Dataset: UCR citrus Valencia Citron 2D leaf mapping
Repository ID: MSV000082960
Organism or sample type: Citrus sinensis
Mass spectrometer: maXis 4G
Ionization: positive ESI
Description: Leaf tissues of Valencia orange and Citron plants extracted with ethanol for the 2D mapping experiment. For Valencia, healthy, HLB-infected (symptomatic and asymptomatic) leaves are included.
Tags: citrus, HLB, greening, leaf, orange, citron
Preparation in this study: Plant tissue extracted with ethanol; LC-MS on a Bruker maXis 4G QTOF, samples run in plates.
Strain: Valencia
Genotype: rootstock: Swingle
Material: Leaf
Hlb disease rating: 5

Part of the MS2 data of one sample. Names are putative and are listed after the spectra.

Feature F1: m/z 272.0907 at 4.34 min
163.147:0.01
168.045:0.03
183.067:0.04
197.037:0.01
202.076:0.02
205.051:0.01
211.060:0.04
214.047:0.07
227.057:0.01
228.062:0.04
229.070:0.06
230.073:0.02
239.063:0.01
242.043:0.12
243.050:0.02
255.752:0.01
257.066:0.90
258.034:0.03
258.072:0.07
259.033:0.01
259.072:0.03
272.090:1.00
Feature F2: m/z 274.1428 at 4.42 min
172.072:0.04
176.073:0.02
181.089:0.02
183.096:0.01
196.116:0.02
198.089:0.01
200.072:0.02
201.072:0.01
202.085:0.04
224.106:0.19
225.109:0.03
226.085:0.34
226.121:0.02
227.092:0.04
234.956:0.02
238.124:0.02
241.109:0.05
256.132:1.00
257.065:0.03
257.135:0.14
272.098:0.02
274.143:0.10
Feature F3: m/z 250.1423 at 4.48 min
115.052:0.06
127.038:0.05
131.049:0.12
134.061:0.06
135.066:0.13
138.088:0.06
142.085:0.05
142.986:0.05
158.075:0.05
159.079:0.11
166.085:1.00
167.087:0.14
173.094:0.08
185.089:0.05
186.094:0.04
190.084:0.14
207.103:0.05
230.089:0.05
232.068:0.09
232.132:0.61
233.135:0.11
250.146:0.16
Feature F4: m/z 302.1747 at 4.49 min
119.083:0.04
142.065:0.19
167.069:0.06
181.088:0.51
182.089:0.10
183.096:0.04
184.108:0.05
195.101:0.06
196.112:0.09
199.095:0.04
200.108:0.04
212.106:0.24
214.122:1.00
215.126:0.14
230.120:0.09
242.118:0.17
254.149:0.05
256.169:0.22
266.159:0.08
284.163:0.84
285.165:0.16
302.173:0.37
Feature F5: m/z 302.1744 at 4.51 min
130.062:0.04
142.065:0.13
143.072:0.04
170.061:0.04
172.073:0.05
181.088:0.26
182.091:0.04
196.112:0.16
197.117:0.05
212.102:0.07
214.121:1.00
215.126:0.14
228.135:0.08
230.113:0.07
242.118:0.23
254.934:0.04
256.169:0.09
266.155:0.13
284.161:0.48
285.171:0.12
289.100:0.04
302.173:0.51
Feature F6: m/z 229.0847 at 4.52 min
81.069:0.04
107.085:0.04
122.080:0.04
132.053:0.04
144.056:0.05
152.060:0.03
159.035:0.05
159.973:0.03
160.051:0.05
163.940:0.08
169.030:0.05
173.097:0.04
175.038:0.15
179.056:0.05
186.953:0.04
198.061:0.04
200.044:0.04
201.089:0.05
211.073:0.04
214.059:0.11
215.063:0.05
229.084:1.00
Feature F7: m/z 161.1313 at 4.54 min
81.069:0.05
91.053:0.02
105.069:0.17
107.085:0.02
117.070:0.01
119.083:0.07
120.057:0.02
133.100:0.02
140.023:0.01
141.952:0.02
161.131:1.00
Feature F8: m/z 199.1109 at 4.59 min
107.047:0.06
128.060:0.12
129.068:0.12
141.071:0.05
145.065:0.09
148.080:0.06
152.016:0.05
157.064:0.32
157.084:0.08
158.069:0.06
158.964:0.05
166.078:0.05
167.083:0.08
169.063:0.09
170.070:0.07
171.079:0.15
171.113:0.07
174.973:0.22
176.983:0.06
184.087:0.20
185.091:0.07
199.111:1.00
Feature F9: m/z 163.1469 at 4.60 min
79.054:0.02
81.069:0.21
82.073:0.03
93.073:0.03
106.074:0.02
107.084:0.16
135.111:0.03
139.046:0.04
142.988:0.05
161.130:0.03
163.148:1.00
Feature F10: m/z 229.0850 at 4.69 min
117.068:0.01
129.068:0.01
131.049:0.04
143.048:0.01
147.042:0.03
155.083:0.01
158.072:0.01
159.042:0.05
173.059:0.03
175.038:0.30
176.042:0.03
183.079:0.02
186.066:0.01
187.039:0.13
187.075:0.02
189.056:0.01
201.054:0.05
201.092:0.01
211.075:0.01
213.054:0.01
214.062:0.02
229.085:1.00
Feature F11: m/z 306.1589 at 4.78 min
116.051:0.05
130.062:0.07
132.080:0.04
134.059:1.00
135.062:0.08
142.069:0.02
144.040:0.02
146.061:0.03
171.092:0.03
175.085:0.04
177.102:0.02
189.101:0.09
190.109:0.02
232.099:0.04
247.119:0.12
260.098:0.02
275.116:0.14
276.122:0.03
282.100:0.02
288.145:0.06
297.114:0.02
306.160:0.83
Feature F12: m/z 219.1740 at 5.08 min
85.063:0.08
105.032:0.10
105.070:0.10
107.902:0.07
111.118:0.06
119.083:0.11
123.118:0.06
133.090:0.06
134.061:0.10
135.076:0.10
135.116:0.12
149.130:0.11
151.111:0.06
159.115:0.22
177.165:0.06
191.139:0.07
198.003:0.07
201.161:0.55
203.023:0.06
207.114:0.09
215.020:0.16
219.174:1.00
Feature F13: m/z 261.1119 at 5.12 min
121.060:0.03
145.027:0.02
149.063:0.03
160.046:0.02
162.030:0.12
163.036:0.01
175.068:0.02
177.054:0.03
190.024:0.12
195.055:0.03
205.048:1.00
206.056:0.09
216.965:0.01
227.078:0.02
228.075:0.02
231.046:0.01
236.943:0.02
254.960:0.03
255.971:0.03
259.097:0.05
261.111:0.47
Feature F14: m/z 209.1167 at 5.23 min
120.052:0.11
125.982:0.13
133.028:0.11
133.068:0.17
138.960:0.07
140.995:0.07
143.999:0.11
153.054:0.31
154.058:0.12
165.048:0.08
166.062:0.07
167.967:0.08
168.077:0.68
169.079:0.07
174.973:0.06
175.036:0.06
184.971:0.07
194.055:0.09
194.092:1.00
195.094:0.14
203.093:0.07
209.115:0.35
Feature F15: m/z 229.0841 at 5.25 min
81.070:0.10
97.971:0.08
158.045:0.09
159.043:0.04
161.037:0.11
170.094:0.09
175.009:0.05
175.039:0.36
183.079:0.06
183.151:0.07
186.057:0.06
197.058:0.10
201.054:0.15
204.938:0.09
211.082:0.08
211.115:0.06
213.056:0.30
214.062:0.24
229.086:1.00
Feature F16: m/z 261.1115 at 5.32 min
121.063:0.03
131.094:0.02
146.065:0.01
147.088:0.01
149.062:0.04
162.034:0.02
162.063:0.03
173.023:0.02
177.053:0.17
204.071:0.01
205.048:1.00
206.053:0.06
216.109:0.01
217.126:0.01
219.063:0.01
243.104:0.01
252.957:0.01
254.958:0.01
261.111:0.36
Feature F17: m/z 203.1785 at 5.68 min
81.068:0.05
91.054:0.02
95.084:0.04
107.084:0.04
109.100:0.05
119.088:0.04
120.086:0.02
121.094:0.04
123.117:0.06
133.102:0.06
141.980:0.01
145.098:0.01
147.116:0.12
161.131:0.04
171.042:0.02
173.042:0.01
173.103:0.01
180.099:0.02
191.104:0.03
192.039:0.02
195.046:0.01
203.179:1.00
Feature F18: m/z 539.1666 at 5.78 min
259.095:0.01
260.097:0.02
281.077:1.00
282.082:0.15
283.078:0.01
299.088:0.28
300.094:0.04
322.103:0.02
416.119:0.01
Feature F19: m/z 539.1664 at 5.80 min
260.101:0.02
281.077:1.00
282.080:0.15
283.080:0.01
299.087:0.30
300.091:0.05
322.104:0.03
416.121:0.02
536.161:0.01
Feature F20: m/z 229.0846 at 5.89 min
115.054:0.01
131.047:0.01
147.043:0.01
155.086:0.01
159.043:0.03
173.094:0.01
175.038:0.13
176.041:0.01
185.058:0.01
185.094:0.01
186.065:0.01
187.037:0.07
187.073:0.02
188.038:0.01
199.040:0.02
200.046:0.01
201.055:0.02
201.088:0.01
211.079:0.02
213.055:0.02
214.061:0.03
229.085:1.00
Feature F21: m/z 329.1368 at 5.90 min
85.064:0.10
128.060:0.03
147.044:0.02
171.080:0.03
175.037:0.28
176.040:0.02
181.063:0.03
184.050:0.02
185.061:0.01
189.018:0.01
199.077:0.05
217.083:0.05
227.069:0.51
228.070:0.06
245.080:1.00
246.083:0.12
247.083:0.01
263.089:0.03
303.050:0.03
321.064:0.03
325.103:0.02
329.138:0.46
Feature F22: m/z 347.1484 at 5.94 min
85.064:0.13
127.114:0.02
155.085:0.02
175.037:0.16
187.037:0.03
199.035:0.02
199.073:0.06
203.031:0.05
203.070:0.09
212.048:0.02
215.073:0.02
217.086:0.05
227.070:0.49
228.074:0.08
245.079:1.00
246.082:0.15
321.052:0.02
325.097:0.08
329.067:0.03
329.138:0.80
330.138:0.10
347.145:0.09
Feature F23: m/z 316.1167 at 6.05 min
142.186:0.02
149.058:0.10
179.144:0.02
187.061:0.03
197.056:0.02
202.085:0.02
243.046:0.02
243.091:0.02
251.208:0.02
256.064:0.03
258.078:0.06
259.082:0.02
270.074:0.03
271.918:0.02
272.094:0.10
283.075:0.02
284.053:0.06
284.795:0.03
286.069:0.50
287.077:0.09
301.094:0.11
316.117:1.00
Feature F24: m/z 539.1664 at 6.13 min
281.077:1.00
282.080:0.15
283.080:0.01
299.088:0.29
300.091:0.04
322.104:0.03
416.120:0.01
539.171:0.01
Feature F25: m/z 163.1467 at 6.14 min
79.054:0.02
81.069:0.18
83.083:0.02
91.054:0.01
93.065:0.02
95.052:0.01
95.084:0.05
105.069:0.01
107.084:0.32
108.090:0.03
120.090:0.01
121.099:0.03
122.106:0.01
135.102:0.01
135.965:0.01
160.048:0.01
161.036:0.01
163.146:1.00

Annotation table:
F1 (272.0907): C15H14NO4+; most likely C15H13NO4 as [M+H]+. No structure assigned. Confidence 0.97.
Peak formulas, by exact mass: m/z 272.090 C15H14NO4+ precursor | m/z 242.043 C13H8NO4+ (loss of C2H6) | m/z 214.047 C12H8NO3+ (loss of C3H6O)
F2 (274.1428): C16H20NO3+; most likely C16H19NO3 as [M+H]+. No structure assigned. Class: Quinolines and derivatives. Confidence 0.99.
Ranked candidates for C16H19NO3 [M+H]+: COc1c(C=CC(C)(C)O)c(=O)n(C)c2ccccc12 45% | not listed 55%
Peak formulas, by exact mass: m/z 274.143 C16H20NO3+ precursor | m/z 256.132 C16H18NO2+ (loss of H2O) | m/z 226.085 C14H12NO2+ (loss of C2H8O) | m/z 224.106 C15H14NO+ (loss of CH6O2) | m/z 202.085 C12H12NO2+ (loss of C4H8O)
F3 (250.1423): The ion is C14H20NO3+. Class: Phenol ethers.
Peak formulas, by exact mass: m/z 232.132 C14H18NO2+ (loss of H2O) | m/z 190.084 C11H12NO2+ (loss of C3H8O) | m/z 173.094 C12H13O+ (loss of C2H7NO2) | m/z 166.085 C9H12NO2+ (loss of C5H8O) | m/z 159.079 C11H11O+ (loss of C3H9NO2) | m/z 142.085 C7H12NO2+ | m/z 131.049 C9H7O+ | m/z 127.038 C6H7O3+ | m/z 115.052 C9H7+
F4 (302.1747): C18H24NO3+; most likely C18H23NO3 as [M+H]+. No structure assigned. Class: Indoles and derivatives.
Peak formulas, by exact mass: m/z 302.173 C18H24NO3+ precursor | m/z 284.163 C18H22NO2+ (loss of H2O) | m/z 256.169 C17H22NO+ (loss of CH2O2) | m/z 242.118 C15H16NO2+ (loss of C3H8O) | m/z 214.122 C14H16NO+ (loss of C4H8O2) | m/z 212.106 C14H14NO+ (loss of C4H10O2) | m/z 196.112 C14H14N+ | m/z 195.101 C11H15O3+ | m/z 167.069 C9H11O3+ | m/z 142.065 C10H8N+
F5 (302.1744): C18H24NO3+; most likely C18H23NO3 as [M+H]+. No structure assigned. Class: Indoles and derivatives. Confidence 0.93.
Peak formulas, by exact mass: m/z 302.173 C18H24NO3+ precursor | m/z 284.161 C18H22NO2+ (loss of H2O) | m/z 256.169 C17H22NO+ (loss of CH2O2) | m/z 242.118 C15H16NO2+ (loss of C3H8O) | m/z 214.121 C14H16NO+ (loss of C4H8O2) | m/z 196.112 C14H14N+ | m/z 172.073 C11H10NO+ | m/z 142.065 C10H8N+
F6 (229.0847): The ion is C14H13O3+.
Ranked candidates: Marmesin, CC(C)(O)C1Cc2cc3ccc(=O)oc3cc2O1 as [M+H-H2O]+ 11% | 2,5,8-trimethylfuro[2,3-h]chromen-4-one, Cc1cc2c(cc(C)c3c(=O)cc(C)oc32)o1 as [M+H]+ 9% | Seselin, CC1(C)C=Cc2c(ccc3ccc(=O)oc23)O1 as [M+H]+ 7% | not listed 73%
Peak formulas, by exact mass: m/z 229.084 C14H13O3+ precursor | m/z 211.073 C14H11O2+ (loss of H2O) | m/z 201.089 C13H13O2+ (loss of CO) | m/z 175.038 C10H7O3+ (loss of C4H6) | m/z 81.069 C6H9+
F7 (161.1313): The ion is C12H17+. Confidence 1.00.
Ranked candidates for C12H18O [M+H-H2O]+: 1-ethenyl-2-methyl-5-prop-1-en-2-ylcyclohex-2-en-1-ol, C=CC1(O)CC(C(=C)C)CC=C1C 3% | CC1(C)C2CC=C(C3(O)CC3)C1C2 3% | 3-(6,6-dimethyl-2-bicyclo[3.1.1]hept-2-enyl)prop-2-en-1-ol, CC1(C)C2CC=C(C=CCO)C1C2 3% | 4,7-dimethyl-2,3,4,4a,5,6-hexahydronaphthalen-2-ol, CC1=CC2=CC(O)CC(C)C2CC1 3% | not listed 88%
Peak formulas, by exact mass: m/z 161.131 C12H17+ precursor | m/z 133.100 C10H13+ (loss of C2H4) | m/z 117.070 C9H9+ (loss of C3H8) | m/z 107.085 C8H11+ (loss of C4H6) | m/z 105.069 C8H9+ (loss of C4H8) | m/z 91.053 C7H7+ (loss of C5H10) | m/z 81.069 C6H9+ (loss of C6H8)
F8 (199.1109): The ion is C14H15O+. Confidence 1.00.
Peak formulas, by exact mass: m/z 199.111 C14H15O+ precursor | m/z 171.079 C12H11O+ (loss of C2H4) | m/z 169.063 C12H9O+ (loss of C2H6) | m/z 157.064 C11H9O+ (loss of C3H6) | m/z 145.065 C10H9O+ (loss of C4H6) | m/z 129.068 C10H9+ (loss of C4H6O) | m/z 107.047 C7H7O+ (loss of C7H8)
F9 (163.1469): The ion is C12H19+.
Peak formulas, by exact mass: m/z 163.148 C12H19+ precursor | m/z 107.084 C8H11+ (loss of C4H8) | m/z 81.069 C6H9+ (loss of C6H10) | m/z 79.054 C6H7+ (loss of C6H12)
F10 (229.0850): The ion is C14H13O3+. Class: Coumarins and derivatives.
Peak formulas, by exact mass: m/z 229.085 C14H13O3+ precursor | m/z 211.075 C14H11O2+ (loss of H2O) | m/z 201.054 C12H9O3+ (loss of C2H4) | m/z 187.075 C12H11O2+ (loss of C2H2O) | m/z 187.039 C11H7O3+ (loss of C3H6) | m/z 183.079 C13H11O+ (loss of CH2O2) | m/z 175.038 C10H7O3+ (loss of C4H6) | m/z 173.059 C11H9O2+ (loss of C3H4O) | m/z 159.042 C10H7O2+ (loss of C4H6O) | m/z 147.042 C9H7O2+ (loss of C5H6O) | m/z 131.049 C9H7O+ (loss of C5H6O2)
F11 (306.1589): C19H20N3O+; most likely C19H19N3O as [M+H]+. No structure assigned. Confidence 0.98.
Peak formulas, by exact mass: m/z 306.160 C19H20N3O+ precursor | m/z 288.145 C19H18N3+ (loss of H2O) | m/z 275.116 C18H15N2O+ (loss of CH5N) | m/z 247.119 C17H15N2+ (loss of C2H5NO) | m/z 189.101 C11H13N2O+ | m/z 175.085 C10H11N2O+ | m/z 134.059 C8H8NO+
F12 (219.1740): The ion is C15H23O+. Confidence 0.95.
Peak formulas, by exact mass: m/z 219.174 C15H23O+ precursor | m/z 201.161 C15H21+ (loss of H2O) | m/z 159.115 C12H15+ (loss of C3H8O) | m/z 151.111 C10H15O+ (loss of C5H8) | m/z 149.130 C11H17+ (loss of C4H6O) | m/z 135.116 C10H15+ (loss of C5H8O) | m/z 105.070 C8H9+ | m/z 105.032 C7H5O+
F13 (261.1119): C15H17O4+; most likely C15H16O4 as [M+H]+. No structure assigned. Class: Coumarins and derivatives. Confidence 0.96.
Peak formulas, by exact mass: m/z 261.111 C15H17O4+ precursor | m/z 205.048 C11H9O4+ (loss of C4H8)
F14 (209.1167): The ion is C12H17O3+.
Ranked candidates for C12H16O3 [M+H]+: Elemicin, C=CCc1cc(OC)c(OC)c(OC)c1 24% | gamma-Asarone, C=CCc1cc(OC)c(OC)cc1OC 16% | alpha-Asarone, CC=Cc1cc(OC)c(OC)cc1OC 8% | 1,3,5-trimethoxy-2-prop-2-enylbenzene, C=CCc1c(OC)cc(OC)cc1OC 5% | 2,4-dimethoxy-3-methyl-6-prop-2-enylphenol, C=CCc1cc(OC)c(C)c(OC)c1O 4% | not listed 43%
Peak formulas, by exact mass: m/z 209.115 C12H17O3+ precursor | m/z 153.054 C8H9O3+ (loss of C4H8)
F15 (229.0841): The ion is C14H13O3+.
Ranked candidates for C14H14O4 [M+H-H2O]+: Marmesin, CC(C)(O)C1Cc2cc3ccc(=O)oc3cc2O1 30% | not listed 70%
Peak formulas, by exact mass: m/z 229.086 C14H13O3+ precursor | m/z 201.054 C12H9O3+ (loss of C2H4) | m/z 197.058 C13H9O2+ (loss of CH4O) | m/z 183.079 C13H11O+ (loss of CH2O2) | m/z 175.039 C10H7O3+ (loss of C4H6) | m/z 159.043 C10H7O2+ (loss of C4H6O) | m/z 81.070 C6H9+
F16 (261.1115): C15H17O4+; most likely C15H16O4 as [M+H]+. No structure assigned. Class: Coumarins and derivatives. Confidence 0.98.
Peak formulas, by exact mass: m/z 261.111 C15H17O4+ precursor | m/z 205.048 C11H9O4+ (loss of C4H8) | m/z 177.053 C10H9O3+ (loss of C5H8O)
F17 (203.1785): The ion is C15H23+.
Peak formulas, by exact mass: m/z 203.179 C15H23+ precursor | m/z 161.131 C12H17+ (loss of C3H6) | m/z 147.116 C11H15+ (loss of C4H8) | m/z 123.117 C9H15+ (loss of C6H8) | m/z 109.100 C8H13+ (loss of C7H10) | m/z 107.084 C8H11+ (loss of C7H12) | m/z 95.084 C7H11+ | m/z 91.054 C7H7+ | m/z 81.068 C6H9+
F18 (539.1666): The ion is C30H28NaO8+.
F19 (539.1664): The ion is C30H28NaO8+.
F20 (229.0846): C14H13O3+; most likely C14H12O3 as [M+H]+. No structure assigned. Confidence 0.96.
Ranked candidates for C14H12O3 [M+H]+: Seselin, CC1(C)C=Cc2c(ccc3ccc(=O)oc23)O1 19% | Xanthyletin, CC1(C)C=Cc2cc3ccc(=O)oc3cc2O1 11% | not listed 70%
Peak formulas, by exact mass: m/z 229.085 C14H13O3+ precursor | m/z 213.055 C13H9O3+ (loss of CH4) | m/z 201.088 C13H13O2+ (loss of CO) | m/z 201.055 C12H9O3+ (loss of C2H4) | m/z 187.073 C12H11O2+ (loss of C2H2O) | m/z 187.037 C11H7O3+ (loss of C3H6) | m/z 185.094 C13H13O+ (loss of CO2) | m/z 185.058 C12H9O2+ (loss of C2H4O) | m/z 175.038 C10H7O3+ (loss of C4H6) | m/z 173.094 C12H13O+ (loss of C2O2) | m/z 159.043 C10H7O2+ (loss of C4H6O) | m/z 147.043 C9H7O2+ (loss of C5H6O) | m/z 115.054 C9H7+
F21 (329.1368): The ion is C19H21O5+. Class: Coumarins and derivatives.
Peak formulas, by exact mass: m/z 329.138 C19H21O5+ precursor | m/z 245.080 C14H13O4+ (loss of C5H8O) | m/z 227.069 C14H11O3+ | m/z 217.083 C13H13O3+ | m/z 175.037 C10H7O3+ | m/z 85.064 C5H9O+
F22 (347.1484): C19H23O6+; most likely C19H22O6 as [M+H]+. No structure assigned. Class: Coumarins and derivatives. Confidence 0.99.
Ranked candidates for C19H22O6 [M+H]+: CC(C)CC(=O)OC1C(O)c2c(ccc3ccc(=O)oc23)OC1(C)C 47% | CCC(C)C(=O)OC1C(O)c2c(ccc3ccc(=O)oc23)OC1(C)C 8% | CC(C)CC(=O)OC1c2c(ccc3ccc(=O)oc23)OC(C)(C)C1O 3% | not listed 42%
Peak formulas, by exact mass: m/z 347.145 C19H23O6+ precursor | m/z 329.138 C19H21O5+ (loss of H2O) | m/z 245.079 C14H13O4+ | m/z 227.070 C14H11O3+ | m/z 217.086 C13H13O3+ | m/z 203.070 C12H11O3+ | m/z 203.031 C11H7O4+ | m/z 199.073 C13H11O2+ | m/z 175.037 C10H7O3+ | m/z 85.064 C5H9O+
F23 (316.1167): C17H18NO5+; most likely C17H17NO5 as [M+H]+. No structure assigned. Class: Quinolines and derivatives.
Peak formulas, by exact mass: m/z 316.117 C17H18NO5+ precursor | m/z 286.069 C15H12NO5+ (loss of C2H6) | m/z 270.074 C15H12NO4+ (loss of C2H6O) | m/z 202.085 C12H12NO2+ | m/z 149.058 C9H9O2+
F24 (539.1664): The ion is C30H28NaO8+. Confidence 0.99.
F25 (163.1467): The ion is C12H19+. Confidence 1.00.
Peak formulas, by exact mass: m/z 163.146 C12H19+ precursor | m/z 107.084 C8H11+ (loss of C4H8) | m/z 95.084 C7H11+ (loss of C5H8) | m/z 91.054 C7H7+ (loss of C5H12) | m/z 81.069 C6H9+ (loss of C6H10) | m/z 79.054 C6H7+ (loss of C6H12)
